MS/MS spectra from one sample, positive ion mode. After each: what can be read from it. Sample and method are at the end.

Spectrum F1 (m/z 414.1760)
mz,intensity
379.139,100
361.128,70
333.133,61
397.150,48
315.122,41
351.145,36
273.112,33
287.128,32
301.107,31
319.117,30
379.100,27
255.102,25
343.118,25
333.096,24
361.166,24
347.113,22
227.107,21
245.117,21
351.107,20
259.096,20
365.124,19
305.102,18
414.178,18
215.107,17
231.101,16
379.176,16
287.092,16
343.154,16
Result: Likely formula C19H24O9 ([M+NH4]+, ion C19H28NO9+). Estimated probability 0.98. RT = 4.3 min.
Fragment ions: 414.178 C19H28NO9+ precursor | 397.150 C19H25O9+ (NH3 lost) | 379.139 C19H23O8+ (H2O + NH3 lost) | 365.124 C18H21O8+ (CH7NO lost) | 361.128 C19H21O7+ (2 H2O + NH3 lost) | 351.145 C18H23O7+ (CH5NO2 lost) | 351.107 C17H19O8+ (C2H9NO lost) | 347.113 C18H19O7+ (CH9NO2 lost) | 343.118 C19H19O6+ (H9NO3 lost) | 333.133 C18H21O6+ (CH7NO3 lost) | 333.096 C17H17O7+ (C2H11NO2 lost) | 319.117 C17H19O6+ (C2H9NO3 lost) | 315.122 C18H19O5+ (CH9NO4 lost) | 305.102 C16H17O6+ | 301.107 C17H17O5+ | 287.128 C17H19O4+ | 287.092 C16H15O5+ | 273.112 C16H17O4+ | 255.102 C16H15O3+ | 245.117 C15H17O3+ | 231.101 C14H15O3+ | 227.107 C15H15O2+ | 215.107 C14H15O2+

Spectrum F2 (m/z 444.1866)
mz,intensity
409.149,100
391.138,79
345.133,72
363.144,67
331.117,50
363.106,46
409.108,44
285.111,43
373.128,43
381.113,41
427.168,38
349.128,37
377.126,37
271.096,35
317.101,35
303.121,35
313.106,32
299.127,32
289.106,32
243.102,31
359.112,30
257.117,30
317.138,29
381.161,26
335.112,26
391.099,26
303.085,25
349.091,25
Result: Ion formula C20H30NO10+; adduct and structure open. Estimated probability 1.00. RT = 4.3 min.
Fragment ions: 409.149 C20H25O9+ (H2O + NH3 lost) | 391.138 C20H23O8+ (2 H2O + NH3 lost) | 373.128 C20H21O7+ (H9NO3 lost) | 363.144 C19H23O7+ (CH7NO3 lost) | 363.106 C18H19O8+ (C2H11NO2 lost) | 359.112 C19H19O7+ (CH11NO3 lost) | 349.128 C18H21O7+ (C2H9NO3 lost) | 349.091 C17H17O8+ (C3H13NO2 lost) | 345.133 C19H21O6+ (CH9NO4 lost) | 335.112 C17H19O7+ | 331.117 C18H19O6+ | 317.138 C18H21O5+ | 317.101 C17H17O6+ | 313.106 C18H17O5+ | 303.121 C17H19O5+ | 299.127 C18H19O4+ | 285.111 C17H17O4+ | 243.102 C15H15O3+

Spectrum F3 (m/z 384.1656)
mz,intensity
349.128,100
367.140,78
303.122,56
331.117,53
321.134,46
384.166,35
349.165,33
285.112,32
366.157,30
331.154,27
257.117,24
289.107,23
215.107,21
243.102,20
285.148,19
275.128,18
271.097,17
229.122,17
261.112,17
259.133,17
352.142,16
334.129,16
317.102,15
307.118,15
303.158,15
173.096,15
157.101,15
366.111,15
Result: Likely formula C18H22O8 ([M+NH4]+, ion C18H26NO8+). Estimated probability 0.98. RT = 4.3 min.
Fragment ions: 384.166 C18H26NO8+ precursor | 367.140 C18H23O8+ (NH3 lost) | 349.128 C18H21O7+ (H2O + NH3 lost) | 334.129 C17H20NO6+ (CH6O2 lost) | 331.117 C18H19O6+ (2 H2O + NH3 lost) | 321.134 C17H21O6+ (CH5NO2 lost) | 317.102 C17H17O6+ (CH9NO2 lost) | 307.118 C16H19O6+ (C2H7NO2 lost) | 303.122 C17H19O5+ (CH7NO3 lost) | 289.107 C16H17O5+ (C2H9NO3 lost) | 285.112 C17H17O4+ (CH9NO4 lost) | 275.128 C16H19O4+ | 271.097 C16H15O4+ | 261.112 C15H17O4+ | 259.133 C16H19O3+ | 257.117 C16H17O3+ | 243.102 C15H15O3+ | 229.122 C15H17O2+ | 215.107 C14H15O2+ | 173.096 C12H13O+ | 157.101 C12H13+

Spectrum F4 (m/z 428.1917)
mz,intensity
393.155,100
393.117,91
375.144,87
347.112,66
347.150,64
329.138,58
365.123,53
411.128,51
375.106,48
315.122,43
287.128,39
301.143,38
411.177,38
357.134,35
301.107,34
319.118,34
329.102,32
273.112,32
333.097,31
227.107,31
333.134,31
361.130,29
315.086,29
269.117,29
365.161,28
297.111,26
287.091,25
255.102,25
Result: Likely formula C20H26O9 ([M+NH4]+, ion C20H30NO9+). Estimated probability 0.94. RT = 4.3 min.
Fragment ions: 393.155 C20H25O8+ (H2O + NH3 lost) | 375.144 C20H23O7+ (2 H2O + NH3 lost) | 365.161 C19H25O7+ (CH5NO2 lost) | 365.123 C18H21O8+ (C2H9NO lost) | 357.134 C20H21O6+ (H9NO3 lost) | 347.150 C19H23O6+ (CH7NO3 lost) | 347.112 C18H19O7+ (C2H11NO2 lost) | 333.134 C18H21O6+ (C2H9NO3 lost) | 333.097 C17H17O7+ (C3H13NO2 lost) | 329.138 C19H21O5+ (CH9NO4 lost) | 329.102 C18H17O6+ (C2H13NO3 lost) | 319.118 C17H19O6+ | 315.122 C18H19O5+ | 315.086 C17H15O6+ | 301.143 C18H21O4+ | 301.107 C17H17O5+ | 297.111 C18H17O4+ | 287.128 C17H19O4+ | 269.117 C17H17O3+ | 227.107 C15H15O2+

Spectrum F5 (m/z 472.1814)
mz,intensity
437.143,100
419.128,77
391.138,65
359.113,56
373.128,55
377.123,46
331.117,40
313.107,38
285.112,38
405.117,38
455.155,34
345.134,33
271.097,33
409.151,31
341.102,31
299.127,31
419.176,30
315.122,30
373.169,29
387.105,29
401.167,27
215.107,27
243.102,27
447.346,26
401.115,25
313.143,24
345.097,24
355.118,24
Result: Ion formula C21H30NO11+; adduct and structure open. Estimated probability 1.00. RT = 4.3 min.
Fragment ions: 455.155 C21H27O11+ (NH3 lost) | 437.143 C21H25O10+ (H2O + NH3 lost) | 405.117 C20H21O9+ (CH9NO2 lost) | 401.167 C18H27NO9+• | 391.138 C20H23O8+ (CH7NO3 lost) | 377.123 C19H21O8+ (C2H9NO3 lost) | 373.128 C20H21O7+ (CH9NO4 lost) | 359.113 C19H19O7+ | 355.118 C20H19O6+ | 345.134 C19H21O6+ | 345.097 C18H17O7+ | 341.102 C19H17O6+ | 331.117 C18H19O6+ | 315.122 C18H19O5+ | 313.143 C19H21O4+ | 313.107 C18H17O5+ | 299.127 C18H19O4+ | 243.102 C15H15O3+ | 215.107 C14H15O2+

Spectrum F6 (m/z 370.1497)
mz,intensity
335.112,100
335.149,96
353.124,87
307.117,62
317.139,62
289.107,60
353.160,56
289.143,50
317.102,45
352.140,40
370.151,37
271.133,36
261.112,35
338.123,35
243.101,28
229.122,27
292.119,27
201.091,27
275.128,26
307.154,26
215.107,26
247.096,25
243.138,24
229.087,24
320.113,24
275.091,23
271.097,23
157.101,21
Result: Ion formula C17H24NO8+; adduct and structure open. Estimated probability 0.99. RT = 4.3 min.
Fragment ions: 370.151 C17H24NO8+ precursor | 353.124 C17H21O8+ (NH3 lost) | 352.140 C17H22NO7+ (H2O lost) | 338.123 C16H20NO7+ (CH4O lost) | 335.112 C17H19O7+ (H2O + NH3 lost) | 320.113 C16H18NO6+ (CH6O2 lost) | 317.102 C17H17O6+ (2 H2O + NH3 lost) | 307.117 C16H19O6+ (CH5NO2 lost) | 292.119 C15H18NO5+ (C2H6O3 lost) | 289.107 C16H17O5+ (CH7NO3 lost) | 275.128 C16H19O4+ (CH5NO4 lost) | 275.091 C15H15O5+ (C2H9NO3 lost) | 271.097 C16H15O4+ (CH9NO4 lost) | 261.112 C15H17O4+ | 247.096 C14H15O4+ | 243.138 C16H19O2+ | 243.101 C15H15O3+ | 229.122 C15H17O2+ | 229.087 C14H13O3+ | 215.107 C14H15O2+ | 201.091 C13H13O2+ | 157.101 C12H13+

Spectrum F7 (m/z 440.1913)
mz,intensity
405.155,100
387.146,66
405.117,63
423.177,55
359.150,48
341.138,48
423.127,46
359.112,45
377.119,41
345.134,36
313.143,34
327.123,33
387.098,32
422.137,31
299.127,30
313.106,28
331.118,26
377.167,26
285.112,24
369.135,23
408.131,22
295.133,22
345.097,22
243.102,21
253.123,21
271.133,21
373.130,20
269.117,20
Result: Ion formula C21H30NO9+; adduct and structure open. Estimated probability 0.99. RT = 4.3 min.
Fragment ions: 405.155 C21H25O8+ (H2O + NH3 lost) | 377.167 C16H27NO9+• | 359.150 C20H23O6+ (CH7NO3 lost) | 359.112 C19H19O7+ (C2H11NO2 lost) | 345.134 C19H21O6+ (C2H9NO3 lost) | 345.097 C18H17O7+ (C3H13NO2 lost) | 341.138 C20H21O5+ (CH9NO4 lost) | 331.118 C18H19O6+ | 327.123 C19H19O5+ | 313.143 C19H21O4+ | 313.106 C18H17O5+ | 299.127 C18H19O4+ | 295.133 C19H19O3+ | 271.133 C17H19O3+ | 243.102 C15H15O3+

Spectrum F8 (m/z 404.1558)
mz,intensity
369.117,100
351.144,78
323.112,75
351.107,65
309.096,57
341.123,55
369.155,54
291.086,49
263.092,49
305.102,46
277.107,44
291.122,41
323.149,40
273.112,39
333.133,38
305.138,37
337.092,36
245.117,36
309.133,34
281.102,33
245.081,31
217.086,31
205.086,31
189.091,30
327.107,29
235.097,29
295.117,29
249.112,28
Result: Likely formula C17H22O10 ([M+NH4]+, ion C17H26NO10+). Estimated probability 0.91. RT = 4.3 min.
Fragment ions: 369.117 C17H21O9+ (H2O + NH3 lost) | 351.107 C17H19O8+ (2 H2O + NH3 lost) | 341.123 C16H21O8+ (CH5NO2 lost) | 337.092 C16H17O8+ (CH9NO2 lost) | 327.107 C15H19O8+ (C2H7NO2 lost) | 323.112 C16H19O7+ (CH7NO3 lost) | 309.133 C16H21O6+ (CH5NO4 lost) | 309.096 C15H17O7+ (C2H9NO3 lost) | 305.102 C16H17O6+ (CH9NO4 lost) | 295.117 C15H19O6+ | 291.122 C16H19O5+ | 291.086 C15H15O6+ | 281.102 C14H17O6+ | 277.107 C15H17O5+ | 273.112 C16H17O4+ | 263.092 C14H15O5+ | 249.112 C14H17O4+ | 245.117 C15H17O3+ | 245.081 C14H13O4+ | 235.097 C13H15O4+ | 217.086 C13H13O3+ | 205.086 C12H13O3+ | 189.091 C12H13O2+

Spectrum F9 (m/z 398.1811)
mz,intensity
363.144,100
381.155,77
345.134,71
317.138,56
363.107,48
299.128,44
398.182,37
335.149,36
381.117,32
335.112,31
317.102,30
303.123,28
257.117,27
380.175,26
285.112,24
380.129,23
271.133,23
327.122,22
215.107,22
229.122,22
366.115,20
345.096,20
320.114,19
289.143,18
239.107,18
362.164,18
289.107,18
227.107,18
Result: Likely formula C19H24O8 ([M+NH4]+, ion C19H28NO8+). Estimated probability 0.96. RT = 4.3 min.
Fragment ions: 398.182 C19H28NO8+ precursor | 381.155 C19H25O8+ (NH3 lost) | 363.144 C19H23O7+ (H2O + NH3 lost) | 345.134 C19H21O6+ (2 H2O + NH3 lost) | 335.149 C18H23O6+ (CH5NO2 lost) | 335.112 C17H19O7+ (C2H9NO lost) | 327.122 C19H19O5+ (H9NO3 lost) | 320.114 C16H18NO6+ (C3H10O2 lost) | 317.138 C18H21O5+ (CH7NO3 lost) | 317.102 C17H17O6+ (C2H11NO2 lost) | 303.123 C17H19O5+ (C2H9NO3 lost) | 299.128 C18H19O4+ (CH9NO4 lost) | 289.143 C17H21O4+ | 289.107 C16H17O5+ | 285.112 C17H17O4+ | 271.133 C17H19O3+ | 257.117 C16H17O3+ | 239.107 C16H15O2+ | 229.122 C15H17O2+ | 215.107 C14H15O2+

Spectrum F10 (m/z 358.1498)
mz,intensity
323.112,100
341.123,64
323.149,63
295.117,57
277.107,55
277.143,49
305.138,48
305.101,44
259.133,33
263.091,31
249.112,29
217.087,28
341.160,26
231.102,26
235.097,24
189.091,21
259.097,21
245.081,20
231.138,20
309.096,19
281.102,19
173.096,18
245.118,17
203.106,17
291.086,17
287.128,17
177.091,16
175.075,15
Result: Likely formula C16H20O8 ([M+NH4]+, ion C16H24NO8+). Estimated probability 0.99. RT = 4.3 min.
Fragment ions: 341.123 C16H21O8+ (NH3 lost) | 323.112 C16H19O7+ (H2O + NH3 lost) | 309.096 C15H17O7+ (CH7NO lost) | 305.101 C16H17O6+ (2 H2O + NH3 lost) | 295.117 C15H19O6+ (CH5NO2 lost) | 291.086 C15H15O6+ (CH9NO2 lost) | 281.102 C14H17O6+ (C2H7NO2 lost) | 277.107 C15H17O5+ (CH7NO3 lost) | 263.091 C14H15O5+ (C2H9NO3 lost) | 259.097 C15H15O4+ (CH9NO4 lost) | 249.112 C14H17O4+ | 245.118 C15H17O3+ | 245.081 C14H13O4+ | 235.097 C13H15O4+ | 231.138 C15H19O2+ | 231.102 C14H15O3+ | 217.087 C13H13O3+ | 203.106 C13H15O2+ | 189.091 C12H13O2+ | 177.091 C11H13O2+ | 175.075 C11H11O2+ | 173.096 C12H13O+

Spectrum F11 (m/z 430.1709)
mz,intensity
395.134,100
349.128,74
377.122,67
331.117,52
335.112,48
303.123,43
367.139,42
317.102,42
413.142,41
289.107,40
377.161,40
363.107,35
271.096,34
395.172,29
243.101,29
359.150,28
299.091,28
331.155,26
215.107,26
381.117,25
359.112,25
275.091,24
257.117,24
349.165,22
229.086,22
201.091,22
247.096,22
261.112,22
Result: Likely formula C19H24O10 ([M+NH4]+, ion C19H28NO10+). Estimated probability 0.96. RT = 4.3 min.
Fragment ions: 395.134 C19H23O9+ (H2O + NH3 lost) | 381.117 C18H21O9+ (CH7NO lost) | 377.122 C19H21O8+ (2 H2O + NH3 lost) | 367.139 C18H23O8+ (CH5NO2 lost) | 363.107 C18H19O8+ (CH9NO2 lost) | 359.112 C19H19O7+ (H9NO3 lost) | 349.128 C18H21O7+ (CH7NO3 lost) | 335.112 C17H19O7+ (C2H9NO3 lost) | 331.117 C18H19O6+ (CH9NO4 lost) | 317.102 C17H17O6+ | 303.123 C17H19O5+ | 299.091 C17H15O5+ | 289.107 C16H17O5+ | 271.096 C16H15O4+ | 261.112 C15H17O4+ | 257.117 C16H17O3+ | 247.096 C14H15O4+ | 229.086 C14H13O3+ | 215.107 C14H15O2+ | 201.091 C13H13O2+

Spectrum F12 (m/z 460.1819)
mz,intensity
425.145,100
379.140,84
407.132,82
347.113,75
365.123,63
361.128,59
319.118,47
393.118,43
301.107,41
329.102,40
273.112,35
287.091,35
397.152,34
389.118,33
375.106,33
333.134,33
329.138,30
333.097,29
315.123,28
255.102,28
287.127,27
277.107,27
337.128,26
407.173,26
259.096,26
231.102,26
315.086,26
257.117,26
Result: Ion formula C20H30NO11+; adduct and structure open. Estimated probability 0.99. RT = 4.3 min.
Fragment ions: 425.145 C20H25O10+ (H2O + NH3 lost) | 393.118 C19H21O9+ (CH9NO2 lost) | 379.140 C19H23O8+ (CH7NO3 lost) | 375.106 C19H19O8+ (CH11NO3 lost) | 365.123 C18H21O8+ (C2H9NO3 lost) | 361.128 C19H21O7+ (CH9NO4 lost) | 347.113 C18H19O7+ | 337.128 C17H21O7+ | 333.134 C18H21O6+ | 333.097 C17H17O7+ | 329.138 C19H21O5+ | 329.102 C18H17O6+ | 319.118 C17H19O6+ | 315.123 C18H19O5+ | 315.086 C17H15O6+ | 301.107 C17H17O5+ | 287.127 C17H19O4+ | 277.107 C15H17O5+ | 231.102 C14H15O3+

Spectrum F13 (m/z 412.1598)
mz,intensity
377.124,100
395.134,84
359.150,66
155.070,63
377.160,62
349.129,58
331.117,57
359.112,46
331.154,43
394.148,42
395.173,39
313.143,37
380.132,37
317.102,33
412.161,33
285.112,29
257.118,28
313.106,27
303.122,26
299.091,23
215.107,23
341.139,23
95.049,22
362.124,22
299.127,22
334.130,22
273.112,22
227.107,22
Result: Ion formula C19H26NO9+; adduct and structure open. Estimated probability 0.95. RT = 4.4 min.
Fragment ions: 412.161 C19H26NO9+ precursor | 395.134 C19H23O9+ (NH3 lost) | 394.148 C19H24NO8+ (H2O lost) | 377.124 C19H21O8+ (H2O + NH3 lost) | 362.124 C18H20NO7+ (CH6O2 lost) | 359.112 C19H19O7+ (2 H2O + NH3 lost) | 349.129 C18H21O7+ (CH5NO2 lost) | 331.117 C18H19O6+ (CH7NO3 lost) | 317.102 C17H17O6+ (C2H9NO3 lost) | 313.106 C18H17O5+ (CH9NO4 lost) | 303.122 C17H19O5+ | 299.127 C18H19O4+ | 299.091 C17H15O5+ | 285.112 C17H17O4+ | 273.112 C16H17O4+ | 257.118 C16H17O3+ | 227.107 C15H15O2+ | 215.107 C14H15O2+ | 155.070 C8H11O3+ | 95.049 C6H7O+

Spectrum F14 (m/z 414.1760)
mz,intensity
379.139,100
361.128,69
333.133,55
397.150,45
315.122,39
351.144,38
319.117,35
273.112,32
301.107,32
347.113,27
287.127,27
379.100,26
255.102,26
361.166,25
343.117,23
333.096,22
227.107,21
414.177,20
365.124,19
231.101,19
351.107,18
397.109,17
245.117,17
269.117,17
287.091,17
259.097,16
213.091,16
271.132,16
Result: Likely formula C19H24O9 ([M+NH4]+, ion C19H28NO9+). Estimated probability 0.98. RT = 4.4 min.
Fragment ions: 414.177 C19H28NO9+ precursor | 397.150 C19H25O9+ (NH3 lost) | 379.139 C19H23O8+ (H2O + NH3 lost) | 365.124 C18H21O8+ (CH7NO lost) | 361.128 C19H21O7+ (2 H2O + NH3 lost) | 351.144 C18H23O7+ (CH5NO2 lost) | 351.107 C17H19O8+ (C2H9NO lost) | 347.113 C18H19O7+ (CH9NO2 lost) | 343.117 C19H19O6+ (H9NO3 lost) | 333.133 C18H21O6+ (CH7NO3 lost) | 333.096 C17H17O7+ (C2H11NO2 lost) | 319.117 C17H19O6+ (C2H9NO3 lost) | 315.122 C18H19O5+ (CH9NO4 lost) | 301.107 C17H17O5+ | 287.127 C17H19O4+ | 287.091 C16H15O5+ | 273.112 C16H17O4+ | 271.132 C17H19O3+ | 269.117 C17H17O3+ | 255.102 C16H15O3+ | 245.117 C15H17O3+ | 231.101 C14H15O3+ | 227.107 C15H15O2+ | 213.091 C14H13O2+

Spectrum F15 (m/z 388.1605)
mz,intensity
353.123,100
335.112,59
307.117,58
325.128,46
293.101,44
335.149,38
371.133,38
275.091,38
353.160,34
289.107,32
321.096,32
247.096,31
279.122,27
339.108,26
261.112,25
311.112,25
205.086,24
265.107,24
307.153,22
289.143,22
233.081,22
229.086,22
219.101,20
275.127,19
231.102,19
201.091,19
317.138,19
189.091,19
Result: Likely formula C17H22O9 ([M+NH4]+, ion C17H26NO9+). Estimated probability 0.98. RT = 4.4 min.
Fragment ions: 371.133 C17H23O9+ (NH3 lost) | 353.123 C17H21O8+ (H2O + NH3 lost) | 339.108 C16H19O8+ (CH7NO lost) | 335.112 C17H19O7+ (2 H2O + NH3 lost) | 325.128 C16H21O7+ (CH5NO2 lost) | 321.096 C16H17O7+ (CH9NO2 lost) | 311.112 C15H19O7+ (C2H7NO2 lost) | 307.117 C16H19O6+ (CH7NO3 lost) | 293.101 C15H17O6+ (C2H9NO3 lost) | 289.107 C16H17O5+ (CH9NO4 lost) | 279.122 C15H19O5+ | 275.127 C16H19O4+ | 275.091 C15H15O5+ | 265.107 C14H17O5+ | 261.112 C15H17O4+ | 247.096 C14H15O4+ | 231.102 C14H15O3+ | 229.086 C14H13O3+ | 219.101 C13H15O3+ | 205.086 C12H13O3+ | 201.091 C13H13O2+ | 189.091 C12H13O2+

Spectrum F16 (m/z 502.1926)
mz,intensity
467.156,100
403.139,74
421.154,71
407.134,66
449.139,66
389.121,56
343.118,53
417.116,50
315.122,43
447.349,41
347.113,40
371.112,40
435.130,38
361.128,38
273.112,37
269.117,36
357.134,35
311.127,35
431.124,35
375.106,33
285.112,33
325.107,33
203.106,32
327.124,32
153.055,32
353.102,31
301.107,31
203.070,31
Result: Ion formula C22H32NO12+; adduct and structure open. Estimated probability 1.00. RT = 4.4 min.
Fragment ions: 467.156 C22H27O11+ (H2O + NH3 lost) | 435.130 C21H23O10+ (CH9NO2 lost) | 407.134 C20H23O9+ (C2H9NO3 lost) | 403.139 C21H23O8+ (CH9NO4 lost) | 375.106 C19H19O8+ | 371.112 C20H19O7+ | 361.128 C19H21O7+ | 357.134 C20H21O6+ | 353.102 C20H17O6+ | 343.118 C19H19O6+ | 327.124 C19H19O5+ | 325.107 C19H17O5+ | 311.127 C19H19O4+ | 273.112 C16H17O4+ | 269.117 C17H17O3+ | 203.106 C13H15O2+ | 203.070 C12H11O3+ | 153.055 C8H9O3+

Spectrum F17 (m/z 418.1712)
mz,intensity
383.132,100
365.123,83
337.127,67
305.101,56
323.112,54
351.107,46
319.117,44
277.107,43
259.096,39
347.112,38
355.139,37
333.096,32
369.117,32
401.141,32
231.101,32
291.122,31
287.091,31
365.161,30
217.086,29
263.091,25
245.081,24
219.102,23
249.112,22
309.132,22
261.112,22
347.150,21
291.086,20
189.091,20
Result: Likely formula C18H24O10 ([M+NH4]+, ion C18H28NO10+). Estimated probability 0.95. RT = 4.4 min.
Fragment ions: 383.132 C18H23O9+ (H2O + NH3 lost) | 369.117 C17H21O9+ (CH7NO lost) | 365.123 C18H21O8+ (2 H2O + NH3 lost) | 355.139 C17H23O8+ (CH5NO2 lost) | 351.107 C17H19O8+ (CH9NO2 lost) | 347.112 C18H19O7+ (H9NO3 lost) | 337.127 C17H21O7+ (CH7NO3 lost) | 333.096 C17H17O7+ (CH11NO3 lost) | 323.112 C16H19O7+ (C2H9NO3 lost) | 319.117 C17H19O6+ (CH9NO4 lost) | 309.132 C16H21O6+ | 305.101 C16H17O6+ | 291.122 C16H19O5+ | 291.086 C15H15O6+ | 287.091 C16H15O5+ | 277.107 C15H17O5+ | 261.112 C15H17O4+ | 259.096 C15H15O4+ | 249.112 C14H17O4+ | 219.102 C13H15O3+ | 217.086 C13H13O3+ | 189.091 C12H13O2+

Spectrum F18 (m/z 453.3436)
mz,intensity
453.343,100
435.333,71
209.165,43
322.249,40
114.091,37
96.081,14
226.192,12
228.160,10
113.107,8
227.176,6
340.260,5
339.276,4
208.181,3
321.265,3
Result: Ion formula C24H45N4O4+; adduct and structure open. Estimated probability 0.99. RT = 4.4 min.
Fragment ions: 453.343 C24H45N4O4+ precursor | 435.333 C24H43N4O3+ (H2O lost) | 340.260 C18H34N3O3+ | 339.276 C18H35N4O2+ | 322.249 C18H32N3O2+ | 228.160 C12H22NO3+ | 227.176 C12H23N2O2+ | 226.192 C12H24N3O+ | 209.165 C12H21N2O+ | 208.181 C12H22N3+ | 114.091 C6H12NO+ | 113.107 C6H13N2+ | 96.081 C6H10N+

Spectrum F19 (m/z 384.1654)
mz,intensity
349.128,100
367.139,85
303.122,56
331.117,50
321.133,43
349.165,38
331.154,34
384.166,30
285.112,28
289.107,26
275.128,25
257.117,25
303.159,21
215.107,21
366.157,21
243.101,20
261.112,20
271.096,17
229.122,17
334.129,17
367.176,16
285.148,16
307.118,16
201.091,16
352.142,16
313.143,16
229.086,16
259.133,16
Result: Ion formula C18H26NO8+; adduct and structure open. Estimated probability 1.00. RT = 4.4 min.
Fragment ions: 384.166 C18H26NO8+ precursor | 367.139 C18H23O8+ (NH3 lost) | 349.128 C18H21O7+ (H2O + NH3 lost) | 334.129 C17H20NO6+ (CH6O2 lost) | 331.117 C18H19O6+ (2 H2O + NH3 lost) | 321.133 C17H21O6+ (CH5NO2 lost) | 307.118 C16H19O6+ (C2H7NO2 lost) | 303.122 C17H19O5+ (CH7NO3 lost) | 289.107 C16H17O5+ (C2H9NO3 lost) | 285.112 C17H17O4+ (CH9NO4 lost) | 275.128 C16H19O4+ | 271.096 C16H15O4+ | 261.112 C15H17O4+ | 259.133 C16H19O3+ | 257.117 C16H17O3+ | 243.101 C15H15O3+ | 229.122 C15H17O2+ | 215.107 C14H15O2+ | 201.091 C13H13O2+

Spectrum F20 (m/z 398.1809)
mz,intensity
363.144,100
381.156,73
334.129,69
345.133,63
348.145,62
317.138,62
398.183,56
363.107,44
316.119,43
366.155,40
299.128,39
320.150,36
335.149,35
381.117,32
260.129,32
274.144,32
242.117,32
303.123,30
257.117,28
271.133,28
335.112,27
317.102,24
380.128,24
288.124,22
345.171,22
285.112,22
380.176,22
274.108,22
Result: Ion formula C19H28NO8+; adduct and structure open. Estimated probability 0.99. RT = 4.4 min.
Fragment ions: 398.183 C19H28NO8+ precursor | 381.156 C19H25O8+ (NH3 lost) | 366.155 C18H24NO7+ (CH4O lost) | 363.144 C19H23O7+ (H2O + NH3 lost) | 348.145 C18H22NO6+ (CH6O2 lost) | 345.133 C19H21O6+ (2 H2O + NH3 lost) | 335.149 C18H23O6+ (CH5NO2 lost) | 335.112 C17H19O7+ (C2H9NO lost) | 334.129 C17H20NO6+ (C2H8O2 lost) | 320.150 C17H22NO5+ (C2H6O3 lost) | 317.138 C18H21O5+ (CH7NO3 lost) | 317.102 C17H17O6+ (C2H11NO2 lost) | 316.119 C17H18NO5+ (C2H10O3 lost) | 303.123 C17H19O5+ (C2H9NO3 lost) | 299.128 C18H19O4+ (CH9NO4 lost) | 288.124 C16H18NO4+ | 285.112 C17H17O4+ | 274.144 C16H20NO3+ | 271.133 C17H19O3+ | 260.129 C15H18NO3+ | 257.117 C16H17O3+

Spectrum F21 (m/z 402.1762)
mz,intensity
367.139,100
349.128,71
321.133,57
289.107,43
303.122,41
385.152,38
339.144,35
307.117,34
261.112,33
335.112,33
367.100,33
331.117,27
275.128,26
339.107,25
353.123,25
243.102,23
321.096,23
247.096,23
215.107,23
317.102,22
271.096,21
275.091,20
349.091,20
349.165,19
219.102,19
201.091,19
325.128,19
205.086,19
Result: Likely formula C18H24O9 ([M+NH4]+, ion C18H28NO9+). Estimated probability 0.99. RT = 4.4 min.
Fragment ions: 367.139 C18H23O8+ (H2O + NH3 lost) | 353.123 C17H21O8+ (CH7NO lost) | 349.128 C18H21O7+ (2 H2O + NH3 lost) | 339.144 C17H23O7+ (CH5NO2 lost) | 339.107 C16H19O8+ (C2H9NO lost) | 335.112 C17H19O7+ (CH9NO2 lost) | 331.117 C18H19O6+ (H9NO3 lost) | 325.128 C16H21O7+ (C2H7NO2 lost) | 321.133 C17H21O6+ (CH7NO3 lost) | 321.096 C16H17O7+ (C2H11NO2 lost) | 317.102 C17H17O6+ (CH11NO3 lost) | 307.117 C16H19O6+ (C2H9NO3 lost) | 303.122 C17H19O5+ (CH9NO4 lost) | 289.107 C16H17O5+ | 275.128 C16H19O4+ | 275.091 C15H15O5+ | 271.096 C16H15O4+ | 261.112 C15H17O4+ | 243.102 C15H15O3+ | 219.102 C13H15O3+ | 215.107 C14H15O2+ | 205.086 C12H13O3+ | 201.091 C13H13O2+

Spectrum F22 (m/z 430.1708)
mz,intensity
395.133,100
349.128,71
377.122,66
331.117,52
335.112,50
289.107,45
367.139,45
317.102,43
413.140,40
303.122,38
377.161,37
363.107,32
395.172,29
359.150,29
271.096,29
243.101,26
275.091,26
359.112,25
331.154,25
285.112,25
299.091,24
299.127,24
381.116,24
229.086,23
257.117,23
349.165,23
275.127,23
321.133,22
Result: Likely formula C19H24O10 ([M+NH4]+, ion C19H28NO10+). Estimated probability 0.95. RT = 4.4 min.
Fragment ions: 395.133 C19H23O9+ (H2O + NH3 lost) | 377.122 C19H21O8+ (2 H2O + NH3 lost) | 367.139 C18H23O8+ (CH5NO2 lost) | 363.107 C18H19O8+ (CH9NO2 lost) | 359.112 C19H19O7+ (H9NO3 lost) | 349.128 C18H21O7+ (CH7NO3 lost) | 335.112 C17H19O7+ (C2H9NO3 lost) | 331.117 C18H19O6+ (CH9NO4 lost) | 321.133 C17H21O6+ | 317.102 C17H17O6+ | 303.122 C17H19O5+ | 299.127 C18H19O4+ | 299.091 C17H15O5+ | 289.107 C16H17O5+ | 285.112 C17H17O4+ | 275.127 C16H19O4+ | 271.096 C16H15O4+ | 257.117 C16H17O3+ | 229.086 C14H13O3+

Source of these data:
Source given for the study: environmental samples
Mass spectrometer: Q Exactive
Extract: solid phase extraction (PPL), methanol
Material: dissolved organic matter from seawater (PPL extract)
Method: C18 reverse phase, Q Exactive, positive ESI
Data set: Lab ETNP 2017 and 2018
